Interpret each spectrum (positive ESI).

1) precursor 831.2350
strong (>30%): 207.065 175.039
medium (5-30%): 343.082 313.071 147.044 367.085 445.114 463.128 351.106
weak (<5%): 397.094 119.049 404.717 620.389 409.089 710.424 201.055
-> Ion C39H43O20+, likely [M+H]+ of C39H42O20; structure open. Likely class: Flavonoids. (p = 0.99). Eluted at 156 s.
Peaks: 119.049 C8H7O+; 147.044 C9H7O2+; 175.039 C10H7O3+; 207.065 C11H11O4+; 313.071 C17H13O6+; 343.082 C18H15O7+; 351.106 C17H19O8+; 397.094 C21H17O8+; 445.114 C22H21O10+; 463.128 C15H27O16+
Chance of each structure for C39H42O20 [M+H]+: 7-O-(6-sinapoylglucosyl)isoscoparin, COc1cc(-c2cc(=O)c3c(O)c(C4OC(CO)C(O)C(O)C4O)c(OC4OC(COC(=O)C=Cc5cc(OC)c(O)c(OC)c5)C(O)C(O)C4O)cc3o2)ccc1O, p=22%; COc1cc(-c2cc(=O)c3c(O)c(C4OC(CO)C(O)C(O)C4OC4OC(COC(=O)C=Cc5cc(OC)c(O)c(OC)c5)C(O)C(O)C4O)c(O)cc3o2)ccc1O (in silico), p=12%; other, p=66%

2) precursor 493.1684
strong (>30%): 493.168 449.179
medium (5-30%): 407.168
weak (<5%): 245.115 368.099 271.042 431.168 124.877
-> Ion C22H30NaO11+, likely [M+Na]+ of C22H30O11; structure open. (p = 0.96). Eluted at 158 s.
Peaks: 245.115 C13H18NaO3+; 407.168 C19H28NaO8+ (C3H2O3 lost); 449.179 C21H30NaO9+ (CO2 lost); 493.168 precursor

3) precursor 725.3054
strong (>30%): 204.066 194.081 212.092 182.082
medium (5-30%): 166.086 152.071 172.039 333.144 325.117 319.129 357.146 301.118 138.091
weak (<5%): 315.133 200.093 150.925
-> Unknown. Eluted at 161 s.

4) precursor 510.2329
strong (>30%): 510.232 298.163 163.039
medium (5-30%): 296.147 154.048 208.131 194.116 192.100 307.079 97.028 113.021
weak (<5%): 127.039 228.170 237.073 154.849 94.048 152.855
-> Unknown. Eluted at 164 s.

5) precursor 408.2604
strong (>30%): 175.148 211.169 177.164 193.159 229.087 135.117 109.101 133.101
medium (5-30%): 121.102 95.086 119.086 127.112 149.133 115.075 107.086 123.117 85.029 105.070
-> Ion C19H38NO8+, likely [M+NH4]+ of C19H34O8; structure open. (p = 0.98). Eluted at 165 s.
Peaks: 85.029 C4H5O2+; 95.086 C7H11+; 105.070 C8H9+; 107.086 C8H11+; 109.101 C8H13+; 115.075 C6H11O2+; 119.086 C9H11+; 121.102 C9H13+; 123.117 C9H15+; 127.112 C8H15O+; 133.101 C10H13+; 135.117 C10H15+; 149.133 C11H17+; 175.148 C13H19+; 177.164 C13H21+; 193.159 C13H21O+; 211.169 C13H23O2+ (C6H15NO6 lost)

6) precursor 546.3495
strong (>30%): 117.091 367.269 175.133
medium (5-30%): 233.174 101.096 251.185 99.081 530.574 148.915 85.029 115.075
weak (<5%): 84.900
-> Ion C24H52NO12+, likely [M+NH4]+ of C24H48O12; structure open. (p = 0.94). Eluted at 168 s.
Peaks: 85.029 C4H5O2+; 99.081 C6H11O+; 101.096 C6H13O+; 115.075 C6H11O2+; 117.091 C6H13O2+; 175.133 C9H19O3+; 233.174 C12H25O4+; 251.185 C12H27O5+; 367.269 C18H39O7+ (C6H13NO5 lost)
Chance of each structure for C24H48O12 [M+NH4]+: CC(CO)OCC(C)OCC(C)OCC(C)OCC(C)OCC(C)OC1OC(CO)C(O)C(O)C1O (in silico), p=8%; CC(O)COC(C)COC(C)COC(C)COC(C)COC(C)COC1OC(CO)C(O)C(O)C1O (in silico), p=8%; other, p=84%

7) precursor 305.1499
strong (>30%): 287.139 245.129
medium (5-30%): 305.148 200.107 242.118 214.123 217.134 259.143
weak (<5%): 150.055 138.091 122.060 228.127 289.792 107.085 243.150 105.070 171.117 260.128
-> Ion C16H21N2O4+, likely [M+H]+ of C16H20N2O4; structure open. Likely class: Pyrrolines. (p = 0.98). Eluted at 170 s.
Peaks: 200.107 C13H14NO+ (C3H7NO3 lost); 214.123 C14H16NO+ (C2H5NO3 lost); 217.134 C13H17N2O+ (C3H4O3 lost); 242.118 C15H16NO2+ (CH5NO2 lost); 245.129 C14H17N2O2+ (C2H4O2 lost); 259.143 C15H19N2O2+ (CH2O2 lost); 287.139 C16H19N2O3+ (H2O lost); 305.148 precursor
Chance of each structure for C16H20N2O4 [M+H]+: CCC1=C(C=C2NC(=O)C(CCC(=O)O)=C2C)NC(=O)C1C, p=15%; CCC1C(=O)NC(C=C2NC(=O)C(CCC(=O)O)=C2C)=C1C, p=14%; other, p=71%

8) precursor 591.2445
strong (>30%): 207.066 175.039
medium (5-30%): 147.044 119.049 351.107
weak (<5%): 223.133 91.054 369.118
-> The ion is C30H39O12+. (p = 1.00). Eluted at 173 s.
Peaks: 119.049 C8H7O+; 147.044 C9H7O2+; 175.039 C10H7O3+; 207.066 C11H11O4+; 223.133 C13H19O3+; 351.107 C17H19O8+

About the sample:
Source: Cucumis melo
Acquired on: Q Exactive
Run details: material: leaf 4; treatment: Bacillus FZB42
Project: bacterized plants
Keywords: Bacterized plants
MassIVE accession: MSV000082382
